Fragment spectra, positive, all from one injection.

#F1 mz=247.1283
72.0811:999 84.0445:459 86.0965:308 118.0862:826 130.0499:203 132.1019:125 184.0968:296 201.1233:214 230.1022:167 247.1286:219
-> Level 3: related to the [M+H]+ ion of gamma-Glutamylleucine, CC(C)CC(NC(=O)CCC(N)C(=O)O)C(=O)O, with -CH2 (-14.0157 Da). Formula C10H18N2O5, [M+H]+. Suggests one CH2 fewer (demethylated form or lower homolog). The formula is firmer than the structure. RT 0.5 min.
Peak formulas, by exact mass: 72.0811 = C4H10N+; 84.0445 = C4H6NO+; 86.0965 = C5H12N+; 118.0862 = C5H12NO2+; 130.0499 = C5H8NO3+; 132.1019 = C6H14NO2+; 184.0968 = C9H14NO3+ (loss of CH5NO2); 230.1022 = C10H16NO5+ (loss of NH3); 247.1286 = precursor

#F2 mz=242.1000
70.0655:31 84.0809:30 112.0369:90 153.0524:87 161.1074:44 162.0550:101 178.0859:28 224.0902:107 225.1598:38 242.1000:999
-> C9H17NNaO5+; most likely C9H17NO5 as [M+Na]+. No structure assigned. RT 0.6 min.
Peak formulas, by exact mass: 70.0655 = C4H8N+; 84.0809 = C5H10N+; 112.0369 = C3H7NNaO2+; 153.0524 = C6H10NaO3+ (loss of C3H7NO2); 224.0902 = C9H15NNaO4+ (loss of H2O); 242.1000 = precursor
Chance of each structure for C9H17NO5 [M+Na]+: pantothenic acid, CC(C)(CO)C(O)C(=O)NCCC(=O)O 0.23; other 0.77

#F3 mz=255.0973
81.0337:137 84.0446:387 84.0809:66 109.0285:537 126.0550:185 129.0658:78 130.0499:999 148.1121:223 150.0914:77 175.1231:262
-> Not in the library, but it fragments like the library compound (CC=CC=CC(=O)NC(CCC(N)=O)C(=O)O) offset by +13.9793 = +O -H2. Ion C11H15N2O5+, neutral C11H14N2O5. The scaffold is a hypothesis. RT 0.7 min.
Peak formulas, by exact mass: 81.0337 = C5H5O+; 84.0446 = C4H6NO+; 109.0285 = C6H5O2+; 126.0550 = C6H8NO2+; 129.0658 = C5H9N2O2+; 130.0499 = C5H8NO3+

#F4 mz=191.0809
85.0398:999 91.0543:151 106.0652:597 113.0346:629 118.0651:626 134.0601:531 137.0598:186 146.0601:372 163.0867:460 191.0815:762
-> Ion formula C10H11N2O2+; adduct and structure open. RT 0.7 min.
Peak formulas, by exact mass: 85.0398 = C3H5N2O+; 91.0543 = C7H7+; 106.0652 = C7H8N+ (loss of C3H3NO2); 113.0346 = C4H5N2O2+ (loss of C6H6); 118.0651 = C8H8N+ (loss of C2H3NO2); 134.0601 = C8H8NO+ (loss of C2H3NO); 137.0598 = C8H9O2+ (loss of C2H2N2); 146.0601 = C9H8NO+ (loss of CH3NO); 163.0867 = C9H11N2O+ (loss of CO); 191.0815 = precursor

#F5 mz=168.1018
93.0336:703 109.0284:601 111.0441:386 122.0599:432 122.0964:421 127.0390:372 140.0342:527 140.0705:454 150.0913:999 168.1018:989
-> Ion formula C9H14NO2+; adduct and structure open. RT 0.8 min.
Peak formulas, by exact mass: 93.0336 = C6H5O+ (loss of C3H9NO); 109.0284 = C6H5O2+ (loss of C3H9N); 111.0441 = C6H7O2+ (loss of C3H7N); 122.0599 = C7H8NO+ (loss of C2H6O); 122.0964 = C8H12N+ (loss of CH2O2); 140.0705 = C7H10NO2+ (loss of C2H4); 150.0913 = C9H12NO+ (loss of H2O); 168.1018 = precursor

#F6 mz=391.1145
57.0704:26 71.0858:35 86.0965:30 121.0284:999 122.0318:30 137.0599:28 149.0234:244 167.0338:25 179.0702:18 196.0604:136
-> Ion formula C18H19N2O8+; adduct and structure open. RT 0.9 min.
Peak formulas, by exact mass: 121.0284 = C7H5O2+; 149.0234 = C8H5O3+; 196.0604 = C9H10NO4+
Chance of each structure for C9H9NO4 [2M+H]+: m-Hydroxyhippuric acid, O=C(O)CNC(=O)c1cccc(O)c1 0.30; Salicyluric acid, O=C(O)CNC(=O)c1ccccc1O 0.18; 4-Hydroxyhippuric acid, O=C(O)CNC(=O)c1ccc(O)cc1 0.18; other 0.34

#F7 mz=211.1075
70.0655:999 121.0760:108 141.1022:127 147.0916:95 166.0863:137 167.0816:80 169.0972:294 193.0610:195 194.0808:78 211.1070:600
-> Ion formula C10H15N2O3+; adduct and structure open. Likely class: Carboxylic acids and derivatives. RT 0.9 min.
Peak formulas, by exact mass: 70.0655 = C4H8N+; 121.0760 = C7H9N2+ (loss of C3H6O3); 141.1022 = C7H13N2O+ (loss of C3H2O2); 147.0916 = C9H11N2+ (loss of CH2O2 + H2O); 166.0863 = C9H12NO2+ (loss of CH3NO); 167.0816 = C8H11N2O2+ (loss of C2H4O); 169.0972 = C8H13N2O2+ (loss of C2H2O); 194.0808 = C10H12NO3+ (loss of NH3); 211.1070 = precursor

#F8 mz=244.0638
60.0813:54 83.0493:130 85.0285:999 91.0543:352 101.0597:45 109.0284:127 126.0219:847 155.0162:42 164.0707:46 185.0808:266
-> C10H14NO4S+; most likely C10H13NO4S as [M+H]+. No structure assigned. RT 1.1 min.
Peak formulas, by exact mass: 60.0813 = C3H10N+; 83.0493 = C5H7O+; 85.0285 = C4H5O2+; 91.0543 = C7H7+; 101.0597 = C5H9O2+; 109.0284 = C6H5O2+; 126.0219 = C2H8NO3S+; 155.0162 = C7H7O2S+ (loss of C3H7NO2); 164.0707 = C9H10NO2+ (loss of CH4O2S); 185.0808 = C9H13O4+ (loss of CHNS)
Chance of each structure for C10H13NO4S [M+H]+: phenylacetyltaurine, O=C(Cc1ccccc1)NCCS(=O)(=O)O 0.45; other 0.55

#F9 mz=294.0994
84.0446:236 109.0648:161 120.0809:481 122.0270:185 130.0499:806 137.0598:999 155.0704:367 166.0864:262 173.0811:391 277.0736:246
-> C11H20NO6S+; most likely C11H19NO6S as [M+H]+. No structure assigned. Likely class: Carboxylic acids and derivatives. RT 1.1 min.
Peak formulas, by exact mass: 84.0446 = C4H6NO+; 109.0648 = C7H9O+; 120.0809 = C8H10N+; 122.0270 = C3H8NO2S+; 130.0499 = C5H8NO3+; 137.0598 = C8H9O2+; 155.0704 = C8H11O3+; 166.0864 = C9H12NO2+; 173.0811 = C8H13O4+; 277.0736 = C11H17O6S+ (loss of NH3)

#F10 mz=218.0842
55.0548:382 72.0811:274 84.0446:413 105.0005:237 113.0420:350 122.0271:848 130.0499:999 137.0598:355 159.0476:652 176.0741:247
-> C9H16NO3S+; most likely C9H15NO3S as [M+H]+. No structure assigned. Likely class: Carboxylic acids and derivatives. RT 1.1 min.
Peak formulas, by exact mass: 55.0548 = C4H7+; 72.0811 = C4H10N+; 84.0446 = C4H6NO+; 105.0005 = C3H5O2S+; 113.0420 = C6H9S+; 122.0271 = C3H8NO2S+ (loss of C6H8O); 130.0499 = C5H8NO3+ (loss of C4H8S); 137.0598 = C8H9O2+ (loss of CH7NOS); 159.0476 = C7H11O2S+ (loss of C2H5NO); 176.0741 = C7H14NO2S+ (loss of C2H2O)

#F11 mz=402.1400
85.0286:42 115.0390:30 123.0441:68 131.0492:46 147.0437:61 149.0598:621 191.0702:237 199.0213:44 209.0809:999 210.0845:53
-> C17H24NO10+; most likely C17H20O10 as [M+NH4]+. No structure assigned. RT 1.1 min.
Peak formulas, by exact mass: 85.0286 = C4H5O2+; 123.0441 = C7H7O2+; 131.0492 = C9H7O+; 147.0437 = C9H7O2+; 149.0598 = C9H9O2+; 191.0702 = C11H11O3+; 209.0809 = C11H13O4+
Chance of each structure for C17H20O10 [M+NH4]+: O=C1CCC(Cc2ccc(O)c(OC3OC(C(=O)O)C(O)C(O)C3O)c2)O1 0.18; O=C1CCC(Cc2ccc(OC3OC(C(=O)O)C(O)C(O)C3O)c(O)c2)O1 0.10; other 0.72

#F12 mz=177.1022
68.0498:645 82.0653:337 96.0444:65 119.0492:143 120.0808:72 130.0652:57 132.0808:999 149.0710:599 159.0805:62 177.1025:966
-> Ion formula probably C10H13N2O+. RT 1.4 min.
Peak formulas, by exact mass: 68.0498 = C4H6N+; 82.0653 = C5H8N+ (loss of C5H5NO); 96.0444 = C5H6NO+ (loss of C5H7N); 119.0492 = C8H7O+ (loss of C2H6N2); 120.0808 = C8H10N+ (loss of C2H3NO); 130.0652 = C9H8N+ (loss of CH5NO); 132.0808 = C9H10N+ (loss of CH3NO); 149.0710 = C8H9N2O+ (loss of C2H4); 177.1025 = precursor

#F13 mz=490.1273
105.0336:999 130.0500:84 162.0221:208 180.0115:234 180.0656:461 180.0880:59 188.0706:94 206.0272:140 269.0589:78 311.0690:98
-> Unassigned. RT 1.4 min.

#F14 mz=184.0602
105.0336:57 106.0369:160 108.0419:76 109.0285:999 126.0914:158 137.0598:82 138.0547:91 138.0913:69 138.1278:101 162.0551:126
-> Ion formula C8H10NO4+; adduct and structure open. Likely class: Carboxylic acids and derivatives. RT 1.5 min.
Peak formulas, by exact mass: 105.0336 = C7H5O+ (loss of CH5NO3); 109.0285 = C6H5O2+ (loss of C2H5NO2); 138.0547 = C7H8NO2+ (loss of CH2O2)

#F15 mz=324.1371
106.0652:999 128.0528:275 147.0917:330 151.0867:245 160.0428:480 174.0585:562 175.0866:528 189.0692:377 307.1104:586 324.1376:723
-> Ion formula C15H22N3O3S+; adduct and structure open. Likely class: Carboxylic acids and derivatives. RT 1.7 min.
Peak formulas, by exact mass: 106.0652 = C7H8N+; 128.0528 = C6H10NS+; 147.0917 = C9H11N2+; 151.0867 = C8H11N2O+; 160.0428 = C6H10NO2S+; 174.0585 = C7H12NO2S+; 175.0866 = C10H11N2O+; 189.0692 = C7H13N2O2S+; 307.1104 = C15H19N2O3S+ (loss of NH3); 324.1376 = precursor

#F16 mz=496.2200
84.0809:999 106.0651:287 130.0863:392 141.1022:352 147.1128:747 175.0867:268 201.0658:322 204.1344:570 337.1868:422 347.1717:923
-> C22H34N5O6S+; most likely C22H33N5O6S as [M+H]+. No structure assigned. RT 1.7 min.
Peak formulas, by exact mass: 84.0809 = C5H10N+; 106.0651 = C7H8N+; 130.0863 = C6H12NO2+; 141.1022 = C7H13N2O+; 147.1128 = C6H15N2O2+; 175.0867 = C10H11N2O+; 204.1344 = C8H18N3O3+; 337.1868 = C16H25N4O4+; 347.1717 = C17H23N4O4+
Chance of each structure for C22H33N5O6S [M+H]+: CC1(C)SC(C(NC(=O)C(N)c2ccccc2)C(=O)NCCCCC(N)C(=O)O)NC1C(=O)O (in silico) 0.22; other 0.78

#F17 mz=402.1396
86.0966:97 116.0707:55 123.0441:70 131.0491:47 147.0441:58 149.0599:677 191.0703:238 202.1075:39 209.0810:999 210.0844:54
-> Ion formula C17H24NO10+; adduct and structure open. RT 1.8 min.
Peak formulas, by exact mass: 123.0441 = C7H7O2+; 131.0491 = C9H7O+; 147.0441 = C9H7O2+; 149.0599 = C9H9O2+; 191.0703 = C11H11O3+; 209.0810 = C11H13O4+

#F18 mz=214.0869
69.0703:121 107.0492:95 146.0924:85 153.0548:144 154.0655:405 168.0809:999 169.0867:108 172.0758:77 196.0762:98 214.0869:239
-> Ion formula C13H12NO2+; adduct and structure open. RT 1.9 min.
Peak formulas, by exact mass: 107.0492 = C7H7O+; 154.0655 = C11H8N+ (loss of C2H4O2); 168.0809 = C12H10N+ (loss of CH2O2); 172.0758 = C11H10NO+ (loss of C2H2O); 196.0762 = C13H10NO+ (loss of H2O); 214.0869 = precursor

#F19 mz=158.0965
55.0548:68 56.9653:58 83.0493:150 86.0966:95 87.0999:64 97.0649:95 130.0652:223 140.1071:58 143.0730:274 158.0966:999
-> Ion formula C11H12N+; adduct and structure open. Possibly formed in the source. RT 1.9 min.
Peak formulas, by exact mass: 55.0548 = C4H7+; 130.0652 = C9H8N+ (loss of C2H4); 143.0730 = C10H9N+•; 158.0966 = precursor

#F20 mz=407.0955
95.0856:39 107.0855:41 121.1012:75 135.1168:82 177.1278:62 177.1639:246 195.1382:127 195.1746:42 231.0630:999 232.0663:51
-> C17H20NaO10+; most likely C17H20O10 as [M+Na]+. No structure assigned. RT 1.9 min.
Peak formulas, by exact mass: 107.0855 = C8H11+; 121.1012 = C9H13+; 135.1168 = C10H15+; 177.1278 = C12H17O+; 231.0630 = C11H12NaO4+

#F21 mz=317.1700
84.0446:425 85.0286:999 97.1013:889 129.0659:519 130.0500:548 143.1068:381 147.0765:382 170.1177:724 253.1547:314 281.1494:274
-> C14H25N2O6+; most likely C14H24N2O6 as [M+H]+. No structure assigned. Likely class: Carboxylic acids and derivatives. RT 2.0 min.
Peak formulas, by exact mass: 84.0446 = C4H6NO+; 85.0286 = C4H5O2+; 97.1013 = C7H13+; 129.0659 = C5H9N2O2+; 130.0500 = C5H8NO3+; 143.1068 = C8H15O2+; 147.0765 = C5H11N2O3+; 170.1177 = C9H16NO2+; 253.1547 = C13H21N2O3+ (loss of CH2O2 + H2O); 281.1494 = C14H21N2O4+ (loss of 2 H2O)

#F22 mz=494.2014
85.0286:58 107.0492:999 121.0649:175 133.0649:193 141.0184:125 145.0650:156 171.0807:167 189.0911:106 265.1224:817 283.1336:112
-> C24H32NO10+; most likely C24H28O10 as [M+NH4]+. No structure assigned. RT 2.1 min.
Peak formulas, by exact mass: 85.0286 = C4H5O2+; 107.0492 = C7H7O+; 121.0649 = C8H9O+; 133.0649 = C9H9O+; 141.0184 = C6H5O4+; 145.0650 = C10H9O+; 171.0807 = C12H11O+; 189.0911 = C12H13O2+; 265.1224 = C18H17O2+; 283.1336 = C18H19O3+

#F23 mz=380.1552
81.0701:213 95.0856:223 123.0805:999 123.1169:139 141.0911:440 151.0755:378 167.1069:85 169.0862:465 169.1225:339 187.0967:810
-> C15H26NO10+; most likely C15H22O10 as [M+NH4]+. No structure assigned. RT 2.1 min.
Peak formulas, by exact mass: 81.0701 = C6H9+; 95.0856 = C7H11+; 123.0805 = C8H11O+; 123.1169 = C9H15+; 141.0911 = C8H13O2+; 151.0755 = C9H11O2+; 167.1069 = C10H15O2+; 169.0862 = C9H13O3+; 169.1225 = C10H17O2+; 187.0967 = C9H15O4+

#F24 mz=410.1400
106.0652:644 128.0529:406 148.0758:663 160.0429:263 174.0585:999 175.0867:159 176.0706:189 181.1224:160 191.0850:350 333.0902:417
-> C18H24N3O6S+; most likely C18H23N3O6S as [M+H]+. No structure assigned. Likely class: Carboxylic acids and derivatives. RT 2.2 min.
Peak formulas, by exact mass: 106.0652 = C7H8N+; 128.0529 = C6H10NS+; 148.0758 = C9H10NO+; 160.0429 = C6H10NO2S+; 174.0585 = C7H12NO2S+; 175.0867 = C10H11N2O+; 176.0706 = C10H10NO2+; 181.1224 = C11H17O2+; 333.0902 = C16H17N2O4S+ (loss of C2H7NO2)
Chance of each structure for C18H23N3O6S [M+H]+: CC(=O)NC(C(=O)NC(C(=O)O)C1NC(C(=O)O)C(C)(C)S1)c1ccccc1 (in silico) 0.18; other 0.82

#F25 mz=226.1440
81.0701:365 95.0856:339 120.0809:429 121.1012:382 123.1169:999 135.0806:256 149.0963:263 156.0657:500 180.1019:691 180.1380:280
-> C12H20NO3+; most likely C12H19NO3 as [M+H]+. No structure assigned. Likely class: Carboxylic acids and derivatives. RT 2.2 min.
Peak formulas, by exact mass: 81.0701 = C6H9+; 95.0856 = C7H11+; 120.0809 = C8H10N+; 121.1012 = C9H13+; 123.1169 = C9H15+; 135.0806 = C9H11O+ (loss of C3H9NO2); 149.0963 = C10H13O+ (loss of C2H7NO2); 156.0657 = C7H10NO3+ (loss of C5H10); 180.1019 = C10H14NO2+ (loss of C2H6O); 180.1380 = C11H18NO+ (loss of CH2O2)

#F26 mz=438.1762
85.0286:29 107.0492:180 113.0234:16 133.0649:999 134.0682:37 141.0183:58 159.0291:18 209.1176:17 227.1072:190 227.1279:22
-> C21H28NO9+; most likely C21H24O9 as [M+NH4]+. No structure assigned. RT 2.4 min.
Peak formulas, by exact mass: 107.0492 = C7H7O+; 133.0649 = C9H9O+; 141.0183 = C6H5O4+; 227.1072 = C15H15O2+

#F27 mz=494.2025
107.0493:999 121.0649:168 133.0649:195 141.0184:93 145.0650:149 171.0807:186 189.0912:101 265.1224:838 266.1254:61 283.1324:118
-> C24H32NO10+; most likely C24H28O10 as [M+NH4]+. No structure assigned. RT 2.4 min.
Peak formulas, by exact mass: 107.0493 = C7H7O+; 121.0649 = C8H9O+; 133.0649 = C9H9O+; 141.0184 = C6H5O4+; 145.0650 = C10H9O+; 171.0807 = C12H11O+; 189.0912 = C12H13O2+; 265.1224 = C18H17O2+; 283.1324 = C18H19O3+

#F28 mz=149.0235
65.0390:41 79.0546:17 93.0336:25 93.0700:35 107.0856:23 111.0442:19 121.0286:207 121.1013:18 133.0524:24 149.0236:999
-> Ion formula C8H5O3+; adduct and structure open. RT 2.5 min.
Peak formulas, by exact mass: 65.0390 = C5H5+ (loss of C3O3); 93.0336 = C6H5O+ (loss of C2O2); 121.0286 = C7H5O2+ (loss of CO); 149.0236 = precursor

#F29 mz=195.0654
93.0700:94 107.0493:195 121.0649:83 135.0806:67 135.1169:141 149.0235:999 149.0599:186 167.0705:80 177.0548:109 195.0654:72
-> Ion formula C10H11O4+; adduct and structure open. RT 2.5 min.
Peak formulas, by exact mass: 93.0700 = C7H9+; 107.0493 = C7H7O+ (loss of C3H4O3); 121.0649 = C8H9O+ (loss of C2H2O3); 149.0235 = C8H5O3+ (loss of C2H6O); 149.0599 = C9H9O2+ (loss of CH2O2); 167.0705 = C9H11O3+ (loss of CO); 177.0548 = C10H9O3+ (loss of H2O); 195.0654 = precursor

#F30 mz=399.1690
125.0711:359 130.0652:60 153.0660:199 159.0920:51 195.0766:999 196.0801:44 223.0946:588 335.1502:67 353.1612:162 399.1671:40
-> C20H23N4O5+; most likely C20H22N4O5 as [M+H]+. No structure assigned. Likely class: Carboxylic acids and derivatives. RT 2.5 min.
Peak formulas, by exact mass: 125.0711 = C6H9N2O+; 130.0652 = C9H8N+; 153.0660 = C7H9N2O2+; 159.0920 = C10H11N2+; 195.0766 = C9H11N2O3+; 223.0946 = C10H13N3O3+•; 335.1502 = C19H19N4O2+ (loss of CH2O2 + H2O); 353.1612 = C19H21N4O3+ (loss of CH2O2); 399.1671 = precursor
Chance of each structure for C20H22N4O5 [M+H]+: O=C(CC1NC(=O)C2CCCN2C1=O)NC(Cc1c[nH]c2ccccc12)C(=O)O (in silico) 0.21; other 0.79

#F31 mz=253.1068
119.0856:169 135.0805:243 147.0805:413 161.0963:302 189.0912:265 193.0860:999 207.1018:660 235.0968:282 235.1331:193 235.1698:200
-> C13H17O5+; most likely C13H16O5 as [M+H]+. No structure assigned. RT 2.6 min.
Peak formulas, by exact mass: 119.0856 = C9H11+; 135.0805 = C9H11O+; 147.0805 = C10H11O+; 161.0963 = C11H13O+ (loss of C2H4O4); 189.0912 = C12H13O2+ (loss of CH2O2 + H2O); 193.0860 = C11H13O3+ (loss of C2H4O2); 207.1018 = C12H15O3+ (loss of CH2O2); 235.0968 = C13H15O4+ (loss of H2O)

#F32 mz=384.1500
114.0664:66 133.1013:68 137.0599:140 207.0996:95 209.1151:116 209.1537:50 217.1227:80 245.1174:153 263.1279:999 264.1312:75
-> Unassigned. RT 2.7 min.

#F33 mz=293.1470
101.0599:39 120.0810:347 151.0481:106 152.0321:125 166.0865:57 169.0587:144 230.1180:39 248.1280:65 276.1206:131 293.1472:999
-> C13H22N2NaO4+; most likely C13H22N2O4 as [M+Na]+. No structure assigned. Likely class: Carboxylic acids and derivatives. RT 2.7 min.
Peak formulas, by exact mass: 101.0599 = C5H9O2+; 120.0810 = C8H10N+; 151.0481 = C5H8N2NaO2+; 152.0321 = C5H7NNaO3+; 166.0865 = C9H12NO2+; 169.0587 = C5H10N2NaO3+; 276.1206 = C13H19NNaO4+ (loss of NH3); 293.1472 = precursor

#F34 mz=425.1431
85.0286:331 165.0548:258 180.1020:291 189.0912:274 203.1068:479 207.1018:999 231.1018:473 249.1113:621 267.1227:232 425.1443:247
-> Ion formula C20H25O10+; adduct and structure open. RT 2.7 min.
Peak formulas, by exact mass: 85.0286 = C4H5O2+; 165.0548 = C9H9O3+; 189.0912 = C12H13O2+; 203.1068 = C13H15O2+; 207.1018 = C12H15O3+; 231.1018 = C14H15O3+; 249.1113 = C14H17O4+; 267.1227 = C14H19O5+; 425.1443 = precursor

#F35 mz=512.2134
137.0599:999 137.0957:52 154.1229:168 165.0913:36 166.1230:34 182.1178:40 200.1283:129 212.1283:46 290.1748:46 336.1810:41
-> C24H34NO11+; most likely C24H33NO11 as [M+H]+. No structure assigned. Likely class: Organooxygen compounds. RT 2.8 min.
Peak formulas, by exact mass: 137.0599 = C8H9O2+; 137.0957 = C9H13O+; 154.1229 = C9H16NO+; 200.1283 = C10H18NO3+; 212.1283 = C11H18NO3+; 290.1748 = C17H24NO3+; 336.1810 = C18H26NO5+

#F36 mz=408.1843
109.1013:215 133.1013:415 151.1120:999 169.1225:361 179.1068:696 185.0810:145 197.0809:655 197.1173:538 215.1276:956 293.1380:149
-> C17H30NO10+; most likely C17H26O10 as [M+NH4]+. No structure assigned. RT 2.8 min.
Peak formulas, by exact mass: 109.1013 = C8H13+; 133.1013 = C10H13+; 151.1120 = C10H15O+; 169.1225 = C10H17O2+; 179.1068 = C11H15O2+; 185.0810 = C9H13O4+; 197.0809 = C10H13O4+; 197.1173 = C11H17O3+; 215.1276 = C11H19O4+; 293.1380 = C16H21O5+

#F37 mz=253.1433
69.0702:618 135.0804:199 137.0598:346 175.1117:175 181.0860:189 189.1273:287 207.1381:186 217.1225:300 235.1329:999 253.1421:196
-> Level 3: related to the [M+H]+ ion of 9a-hydroxy-3,4a,5-trimethyl-5,6,7,8,8a,9-hexahydro-4H-benzo[f][1]benzofuran-2-one, CC1=C2CC3(C)C(C)CCCC3CC2(O)OC1=O, with +O -CH2 (+1.9793 Da). That gives C14H20O4 ([M+H]+). Treat the relationship as a lead only. RT 2.8 min.
Peak formulas, by exact mass: 69.0702 = C5H9+; 135.0804 = C9H11O+; 137.0598 = C8H9O2+; 189.1273 = C13H17O+ (loss of CH2O2 + H2O); 207.1381 = C13H19O2+ (loss of CH2O2); 217.1225 = C14H17O2+ (loss of 2 H2O); 235.1329 = C14H19O3+ (loss of H2O); 253.1421 = precursor

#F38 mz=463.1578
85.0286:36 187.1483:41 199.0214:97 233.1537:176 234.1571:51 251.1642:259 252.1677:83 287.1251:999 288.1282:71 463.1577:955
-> C21H28NaO10+; most likely C21H28O10 as [M+Na]+. No structure assigned. RT 2.9 min.
Peak formulas, by exact mass: 187.1483 = C14H19+; 199.0214 = C6H8NaO6+; 233.1537 = C15H21O2+; 251.1642 = C15H23O3+; 287.1251 = C15H20NaO4+; 463.1577 = precursor

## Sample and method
Organism: Homo sapiens
MS platform: Q Exactive
Clinical group: healthy
Extract: methanol
Material: urine
Method: C18 positive ESI, Q Exactive
Title: Amerindians UrbanizationGradient
